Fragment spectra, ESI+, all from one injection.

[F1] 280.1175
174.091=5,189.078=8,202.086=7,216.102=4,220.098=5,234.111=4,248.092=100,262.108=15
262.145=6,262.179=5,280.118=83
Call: Composition C14H18NO5+; not identified further. (p = 1.00). Eluted at 2.9 min.
Peak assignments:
174.091 C11H12NO+
202.086 C12H12NO2+
216.102 C13H14NO2+
220.098 C12H14NO3+
248.092 C13H14NO4+
262.108 C14H16NO4+
280.118 precursor

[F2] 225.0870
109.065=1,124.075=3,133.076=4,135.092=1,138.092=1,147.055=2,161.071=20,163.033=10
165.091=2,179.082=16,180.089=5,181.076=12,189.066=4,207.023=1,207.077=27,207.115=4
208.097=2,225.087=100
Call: Ion C10H13N2O4+, likely [M+H]+ of C10H12N2O4; structure open. (p = 0.91). Eluted at 3.0 min.
Peak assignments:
109.065 C7H9O+
124.075 C7H10NO+
133.076 C8H9N2+
135.092 C8H11N2+
138.092 C8H12NO+
147.055 C8H7N2O+
161.071 C9H9N2O+
179.082 C9H11N2O2+
180.089 C9H12N2O2+•
189.066 C10H9N2O2+
207.077 C10H11N2O3+
225.087 precursor

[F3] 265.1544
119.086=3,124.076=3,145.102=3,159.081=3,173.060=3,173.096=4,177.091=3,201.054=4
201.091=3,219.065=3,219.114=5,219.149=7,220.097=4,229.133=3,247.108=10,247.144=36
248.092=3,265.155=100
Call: Composition C14H21N2O3+; not identified further. (p = 1.00). Eluted at 3.1 min.
Peak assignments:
119.086 C9H11+
124.076 C7H10NO+
145.102 C11H13+
159.081 C11H11O+
173.060 C11H9O2+
173.096 C12H13O+
177.091 C11H13O2+
201.091 C13H13O2+
219.149 C13H19N2O+
220.097 C12H14NO3+
229.133 C14H17N2O+
247.144 C14H19N2O2+
265.155 precursor

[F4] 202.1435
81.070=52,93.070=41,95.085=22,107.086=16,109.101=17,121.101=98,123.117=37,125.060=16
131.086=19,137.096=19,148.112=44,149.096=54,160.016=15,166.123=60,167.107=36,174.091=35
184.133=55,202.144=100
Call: Ion C10H20NO3+, likely [M+H]+ of C10H19NO3; structure open. (p = 0.93). Eluted at 3.1 min.
Peak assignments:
81.070 C6H9+
93.070 C7H9+
95.085 C7H11+
107.086 C8H11+
109.101 C8H13+
121.101 C9H13+
123.117 C9H15+
125.060 C7H9O2+
131.086 C10H11+
137.096 C9H13O+
148.112 C10H14N+
149.096 C10H13O+
166.123 C10H16NO+
167.107 C10H15O2+
184.133 C10H18NO2+
202.144 precursor

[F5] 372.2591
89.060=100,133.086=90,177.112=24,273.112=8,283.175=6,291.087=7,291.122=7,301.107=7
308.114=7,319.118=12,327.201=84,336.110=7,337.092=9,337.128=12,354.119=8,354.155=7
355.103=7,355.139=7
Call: Ion C16H38NO8+, likely [M+NH4]+ of C16H34O8; structure open. (p = 0.94). Eluted at 3.2 min.
Peak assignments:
89.060 C4H9O2+
133.086 C6H13O3+
177.112 C8H17O4+
283.175 C12H27O7+
327.201 C14H31O8+
Possible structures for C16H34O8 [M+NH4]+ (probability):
CCOCCOCCOCCOCCOCCOCCOCCO 0.20
other 0.80

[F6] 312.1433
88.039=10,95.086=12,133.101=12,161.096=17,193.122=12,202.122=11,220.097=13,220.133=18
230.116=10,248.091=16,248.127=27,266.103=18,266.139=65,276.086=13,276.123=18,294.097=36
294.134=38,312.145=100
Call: Ion C15H22NO6+, likely [M+H]+ of C15H21NO6; structure open. (p = 0.97). Eluted at 3.2 min.
Peak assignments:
88.039 C3H6NO2+
95.086 C7H11+
133.101 C10H13+
161.096 C11H13O+
193.122 C12H17O2+
202.122 C13H16NO+
220.097 C12H14NO3+
220.133 C13H18NO2+
248.091 C13H14NO4+
248.127 C14H18NO3+
266.103 C13H16NO5+
266.139 C14H20NO4+
276.123 C15H18NO4+
294.134 C15H20NO5+
312.145 precursor
Possible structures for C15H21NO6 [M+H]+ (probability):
Domoic acid, CC(=CC=CC(C)C(=O)O)C1CNC(C(=O)O)C1CC(=O)O 0.11
other 0.89

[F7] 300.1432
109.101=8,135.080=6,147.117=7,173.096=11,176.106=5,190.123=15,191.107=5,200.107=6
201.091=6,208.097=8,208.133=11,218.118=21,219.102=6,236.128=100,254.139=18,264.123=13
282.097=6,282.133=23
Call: Ion C14H22NO6+, likely [M+H]+ of C14H21NO6; structure open. (p = 0.81). Eluted at 3.3 min.
Peak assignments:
109.101 C8H13+
135.080 C9H11O+
147.117 C11H15+
173.096 C12H13O+
176.106 C11H14NO+
190.123 C12H16NO+
191.107 C12H15O2+
200.107 C13H14NO+
201.091 C13H13O2+
208.097 C11H14NO3+
208.133 C12H18NO2+
218.118 C13H16NO2+
219.102 C13H15O3+
236.128 C13H18NO3+
254.139 C13H20NO4+
264.123 C14H18NO4+
282.133 C14H20NO5+

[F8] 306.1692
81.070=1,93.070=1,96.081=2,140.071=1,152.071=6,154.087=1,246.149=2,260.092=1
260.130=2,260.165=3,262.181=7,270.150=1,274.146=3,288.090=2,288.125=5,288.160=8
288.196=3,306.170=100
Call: Ion formula probably C17H24NO4+. (p = 0.88). Eluted at 3.3 min.
Peak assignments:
81.070 C6H9+
93.070 C7H9+
96.081 C6H10N+
140.071 C7H10NO2+
152.071 C8H10NO2+
154.087 C8H12NO2+
246.149 C15H20NO2+
260.165 C16H22NO2+
262.181 C16H24NO2+
288.160 C17H22NO3+
306.170 precursor

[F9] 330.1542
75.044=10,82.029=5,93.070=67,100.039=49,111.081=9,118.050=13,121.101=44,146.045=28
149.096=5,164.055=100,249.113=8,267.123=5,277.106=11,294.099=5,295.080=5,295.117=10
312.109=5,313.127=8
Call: Composition C15H24NO7+; not identified further. (p = 1.00). Eluted at 3.4 min.
Peak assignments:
75.044 C3H7O2+
82.029 C4H4NO+
93.070 C7H9+
100.039 C4H6NO2+
111.081 C7H11O+
118.050 C4H8NO3+
121.101 C9H13+
146.045 C5H8NO4+
149.096 C10H13O+
164.055 C5H10NO5+
249.113 C14H17O4+
267.123 C14H19O5+
277.106 C15H17O5+

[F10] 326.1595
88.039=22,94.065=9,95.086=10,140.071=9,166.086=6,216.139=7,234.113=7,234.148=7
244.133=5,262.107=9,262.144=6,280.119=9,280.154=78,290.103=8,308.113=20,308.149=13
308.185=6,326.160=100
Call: Ion C16H24NO6+, likely [M+H]+ of C16H23NO6; structure open. (p = 0.97). Eluted at 3.4 min.
Peak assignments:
88.039 C3H6NO2+
94.065 C6H8N+
95.086 C7H11+
140.071 C7H10NO2+
166.086 C9H12NO2+
216.139 C14H18NO+
234.113 C13H16NO3+
234.148 C14H20NO2+
244.133 C15H18NO2+
262.107 C14H16NO4+
262.144 C15H20NO3+
280.154 C15H22NO4+
308.149 C16H22NO5+
326.160 precursor

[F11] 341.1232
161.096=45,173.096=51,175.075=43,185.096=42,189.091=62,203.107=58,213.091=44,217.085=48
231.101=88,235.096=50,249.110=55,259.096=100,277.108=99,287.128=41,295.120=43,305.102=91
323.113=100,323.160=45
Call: Ion C16H21O8+, likely [M+H]+ of C16H20O8; structure open. (p = 0.95). Eluted at 3.4 min.
Peak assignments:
161.096 C11H13O+
173.096 C12H13O+
175.075 C11H11O2+
185.096 C13H13O+
189.091 C12H13O2+
203.107 C13H15O2+
213.091 C14H13O2+
217.085 C13H13O3+
231.101 C14H15O3+
259.096 C15H15O4+
277.108 C15H17O5+
305.102 C16H17O6+
323.113 C16H19O7+

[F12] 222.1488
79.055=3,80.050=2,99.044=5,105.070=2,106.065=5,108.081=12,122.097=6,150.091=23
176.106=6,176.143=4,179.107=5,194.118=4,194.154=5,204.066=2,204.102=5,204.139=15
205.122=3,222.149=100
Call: Composition C13H20NO2+; not identified further. (p = 1.00). Eluted at 3.5 min.
Peak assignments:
79.055 C6H7+
80.050 C5H6N+
99.044 C5H7O2+
105.070 C8H9+
106.065 C7H8N+
108.081 C7H10N+
122.097 C8H12N+
150.091 C9H12NO+
176.106 C11H14NO+
176.143 C12H18N+
179.107 C11H15O2+
194.118 C11H16NO2+
194.154 C12H20NO+
204.139 C13H18NO+
205.122 C13H17O2+
222.149 precursor

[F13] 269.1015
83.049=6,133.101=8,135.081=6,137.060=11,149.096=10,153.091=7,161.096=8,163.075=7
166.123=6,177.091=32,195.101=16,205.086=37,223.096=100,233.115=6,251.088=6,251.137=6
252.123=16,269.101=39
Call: Ion C13H17O6+, likely [M+H]+ of C13H16O6; structure open. (p = 0.87). Eluted at 3.6 min.
Peak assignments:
83.049 C5H7O+
133.101 C10H13+
135.081 C9H11O+
137.060 C8H9O2+
149.096 C10H13O+
153.091 C9H13O2+
161.096 C11H13O+
163.075 C10H11O2+
177.091 C11H13O2+
195.101 C11H15O3+
205.086 C12H13O3+
223.096 C12H15O4+
269.101 precursor

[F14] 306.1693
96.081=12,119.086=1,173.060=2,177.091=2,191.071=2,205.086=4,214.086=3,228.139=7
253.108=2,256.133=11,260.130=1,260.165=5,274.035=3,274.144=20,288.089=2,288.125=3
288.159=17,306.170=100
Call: Ion C17H24NO4+, likely [M+H]+ of C17H23NO4; structure open. (p = 0.89). Eluted at 3.6 min.
Peak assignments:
96.081 C6H10N+
119.086 C9H11+
173.060 C11H9O2+
177.091 C11H13O2+
191.071 C11H11O3+
205.086 C12H13O3+
228.139 C15H18NO+
256.133 C16H18NO2+
260.165 C16H22NO2+
274.144 C16H20NO3+
288.159 C17H22NO3+
306.170 precursor

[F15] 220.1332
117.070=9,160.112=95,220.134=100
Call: Composition C13H18NO2+; not identified further. (p = 0.99). Eluted at 3.6 min.
Peak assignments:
117.070 C9H9+
160.112 C11H14N+
220.134 precursor
Possible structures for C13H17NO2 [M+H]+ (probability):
methyl (2S,5R)-5-benzylpyrrolidine-2-carboxylate, COC(=O)C1CCC(Cc2ccccc2)N1 0.30
methyl 6-phenylpiperidine-2-carboxylate, COC(=O)C1CCCC(c2ccccc2)N1 0.03
other 0.67

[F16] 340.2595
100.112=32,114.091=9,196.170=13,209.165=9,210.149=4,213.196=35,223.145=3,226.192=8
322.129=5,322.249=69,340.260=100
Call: Composition C18H34N3O3+; not identified further. (p = 0.97). Eluted at 3.8 min.
Peak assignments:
100.112 C6H14N+
114.091 C6H12NO+
196.170 C12H22NO+
209.165 C12H21N2O+
210.149 C12H20NO2+
213.196 C12H25N2O+
223.145 C12H19N2O2+
226.192 C12H24N3O+
322.249 C18H32N3O2+
340.260 precursor

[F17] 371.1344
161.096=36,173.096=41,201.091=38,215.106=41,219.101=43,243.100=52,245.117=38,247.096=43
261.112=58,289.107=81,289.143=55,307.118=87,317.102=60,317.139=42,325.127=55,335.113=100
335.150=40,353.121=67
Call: Ion C17H23O9+, likely [M+H]+ of C17H22O9; structure open. (p = 0.95). Eluted at 3.8 min.
Peak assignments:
161.096 C11H13O+
173.096 C12H13O+
201.091 C13H13O2+
215.106 C14H15O2+
219.101 C13H15O3+
245.117 C15H17O3+
261.112 C15H17O4+
289.107 C16H17O5+
307.118 C16H19O6+
317.102 C17H17O6+
335.113 C17H19O7+

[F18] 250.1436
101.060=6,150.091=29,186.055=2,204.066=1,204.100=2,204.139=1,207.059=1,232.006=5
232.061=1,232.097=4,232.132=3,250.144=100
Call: Composition C14H20NO3+; not identified further. (p = 1.00). Eluted at 3.9 min.
Peak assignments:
101.060 C5H9O2+
150.091 C9H12NO+
204.139 C13H18NO+
250.144 precursor

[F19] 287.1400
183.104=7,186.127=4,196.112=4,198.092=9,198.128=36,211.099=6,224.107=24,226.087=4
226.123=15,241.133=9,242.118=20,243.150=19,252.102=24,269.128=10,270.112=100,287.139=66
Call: Ion C16H19N2O3+, likely [M+H]+ of C16H18N2O3; structure open. (p = 0.91). Eluted at 4.1 min.
Peak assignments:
186.127 C13H16N+
196.112 C14H14N+
198.092 C13H12NO+
198.128 C14H16N+
224.107 C15H14NO+
226.087 C14H12NO2+
226.123 C15H16NO+
241.133 C15H17N2O+
242.118 C15H16NO2+
243.150 C15H19N2O+
252.102 C16H14NO2+
269.128 C16H17N2O2+
270.112 C16H16NO3+
287.139 precursor

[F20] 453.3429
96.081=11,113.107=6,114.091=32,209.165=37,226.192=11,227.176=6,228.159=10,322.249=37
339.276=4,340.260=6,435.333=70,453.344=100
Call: Composition C24H45N4O4+; not identified further. Likely class: Lactams. (p = 0.99). Eluted at 4.3 min.
Peak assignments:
96.081 C6H10N+
113.107 C6H13N2+
114.091 C6H12NO+
209.165 C12H21N2O+
226.192 C12H24N3O+
227.176 C12H23N2O2+
228.159 C12H22NO3+
322.249 C18H32N3O2+
339.276 C18H35N4O2+
340.260 C18H34N3O3+
435.333 C24H43N4O3+
453.344 precursor

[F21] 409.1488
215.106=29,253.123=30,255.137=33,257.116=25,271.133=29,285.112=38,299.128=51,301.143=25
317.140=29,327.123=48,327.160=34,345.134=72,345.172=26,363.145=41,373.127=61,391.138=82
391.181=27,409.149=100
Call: Composition C20H25O9+; not identified further. (p = 1.00). Eluted at 4.3 min.
Peak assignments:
215.106 C14H15O2+
253.123 C17H17O2+
271.133 C17H19O3+
285.112 C17H17O4+
299.128 C18H19O4+
301.143 C18H21O4+
317.140 C18H21O5+
327.123 C19H19O5+
345.134 C19H21O6+
363.145 C19H23O7+
373.127 C20H21O7+
391.138 C20H23O8+
409.149 precursor

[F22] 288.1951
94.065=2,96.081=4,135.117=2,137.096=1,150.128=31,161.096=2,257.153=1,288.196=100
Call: Composition C18H26NO2+; not identified further. (p = 0.99). Eluted at 4.3 min.
Peak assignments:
94.065 C6H8N+
96.081 C6H10N+
135.117 C10H15+
137.096 C9H13O+
150.128 C10H16N+
161.096 C11H13O+
288.196 precursor

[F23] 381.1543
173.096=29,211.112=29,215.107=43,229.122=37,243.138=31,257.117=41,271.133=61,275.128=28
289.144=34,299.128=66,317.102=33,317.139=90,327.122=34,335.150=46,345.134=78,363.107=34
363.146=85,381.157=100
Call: Composition C19H25O8+; not identified further. (p = 1.00). Eluted at 4.4 min.
Peak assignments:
173.096 C12H13O+
211.112 C15H15O+
215.107 C14H15O2+
229.122 C15H17O2+
243.138 C16H19O2+
257.117 C16H17O3+
271.133 C17H19O3+
275.128 C16H19O4+
289.144 C17H21O4+
299.128 C18H19O4+
317.102 C17H17O6+
317.139 C18H21O5+
327.122 C19H19O5+
335.150 C18H23O6+
345.134 C19H21O6+
381.157 precursor

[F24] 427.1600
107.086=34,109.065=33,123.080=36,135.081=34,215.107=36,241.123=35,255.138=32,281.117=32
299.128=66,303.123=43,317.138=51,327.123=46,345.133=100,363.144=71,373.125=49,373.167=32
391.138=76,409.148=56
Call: Ion C20H27O10+, likely [M+H]+ of C20H26O10; structure open. (p = 0.91). Eluted at 4.4 min.
Peak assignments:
107.086 C8H11+
109.065 C7H9O+
123.080 C8H11O+
135.081 C9H11O+
215.107 C14H15O2+
241.123 C16H17O2+
255.138 C17H19O2+
281.117 C18H17O3+
299.128 C18H19O4+
303.123 C17H19O5+
317.138 C18H21O5+
327.123 C19H19O5+
345.133 C19H21O6+
363.144 C19H23O7+
391.138 C20H23O8+
409.148 C20H25O9+

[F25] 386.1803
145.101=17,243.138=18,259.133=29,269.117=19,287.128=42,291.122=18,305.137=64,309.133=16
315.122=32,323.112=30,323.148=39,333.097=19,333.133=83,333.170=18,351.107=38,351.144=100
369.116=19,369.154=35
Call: Composition C18H28NO8+; not identified further. (p = 1.00). Eluted at 4.5 min.
Peak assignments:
145.101 C11H13+
243.138 C16H19O2+
259.133 C16H19O3+
269.117 C17H17O3+
287.128 C17H19O4+
291.122 C16H19O5+
305.137 C17H21O5+
309.133 C16H21O6+
315.122 C18H19O5+
323.112 C16H19O7+
323.148 C17H23O6+
333.133 C18H21O6+
351.144 C18H23O7+
369.154 C18H25O8+

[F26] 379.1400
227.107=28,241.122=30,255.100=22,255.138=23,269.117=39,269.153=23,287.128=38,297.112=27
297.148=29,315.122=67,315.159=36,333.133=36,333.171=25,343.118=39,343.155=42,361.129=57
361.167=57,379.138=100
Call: Composition C19H23O8+; not identified further. (p = 0.98). Eluted at 4.7 min.
Peak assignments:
227.107 C15H15O2+
241.122 C16H17O2+
255.138 C17H19O2+
269.117 C17H17O3+
287.128 C17H19O4+
297.112 C18H17O4+
315.122 C18H19O5+
333.133 C18H21O6+
343.118 C19H19O6+
361.129 C19H21O7+
379.138 precursor

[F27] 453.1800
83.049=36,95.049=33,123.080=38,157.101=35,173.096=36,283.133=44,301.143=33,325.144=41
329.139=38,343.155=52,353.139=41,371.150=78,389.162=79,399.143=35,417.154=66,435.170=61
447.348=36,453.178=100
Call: Formula only (level 4): C21H21FN8O3, [M+H]+. Eluted at 4.7 min.
Peak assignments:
83.049 C5H7O+
95.049 C6H7O+
123.080 C8H11O+
173.096 C12H13O+
325.144 C16H16FN7+•
389.162 C17H20FN7O3+•
399.143 C21H17N7O2+•
417.154 C21H19N7O3+•
435.170 C21H20FN8O2+
453.178 precursor

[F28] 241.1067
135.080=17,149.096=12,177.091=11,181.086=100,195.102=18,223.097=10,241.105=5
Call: Composition C12H17O5+; not identified further. (p = 1.00). Eluted at 4.7 min.
Peak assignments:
135.080 C9H11O+
149.096 C10H13O+
177.091 C11H13O2+
181.086 C10H13O3+
195.102 C11H15O3+
223.097 C12H15O4+
241.105 precursor

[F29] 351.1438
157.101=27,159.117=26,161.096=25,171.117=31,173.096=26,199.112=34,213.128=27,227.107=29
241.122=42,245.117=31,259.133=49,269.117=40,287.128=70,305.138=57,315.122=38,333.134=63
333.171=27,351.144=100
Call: Composition C18H23O7+; not identified further. (p = 1.00). Eluted at 4.8 min.
Peak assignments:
157.101 C12H13+
159.117 C12H15+
161.096 C11H13O+
171.117 C13H15+
173.096 C12H13O+
199.112 C14H15O+
213.128 C15H17O+
227.107 C15H15O2+
241.122 C16H17O2+
245.117 C15H17O3+
259.133 C16H19O3+
269.117 C17H17O3+
287.128 C17H19O4+
305.138 C17H21O5+
315.122 C18H19O5+
333.134 C18H21O6+
351.144 precursor

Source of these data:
Source given for the study: environmental samples
MS platform: Q Exactive
Preparation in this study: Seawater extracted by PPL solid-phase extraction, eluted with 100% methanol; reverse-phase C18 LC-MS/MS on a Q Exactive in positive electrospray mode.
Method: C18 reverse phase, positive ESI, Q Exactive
Material: seawater dissolved organic matter
Extract: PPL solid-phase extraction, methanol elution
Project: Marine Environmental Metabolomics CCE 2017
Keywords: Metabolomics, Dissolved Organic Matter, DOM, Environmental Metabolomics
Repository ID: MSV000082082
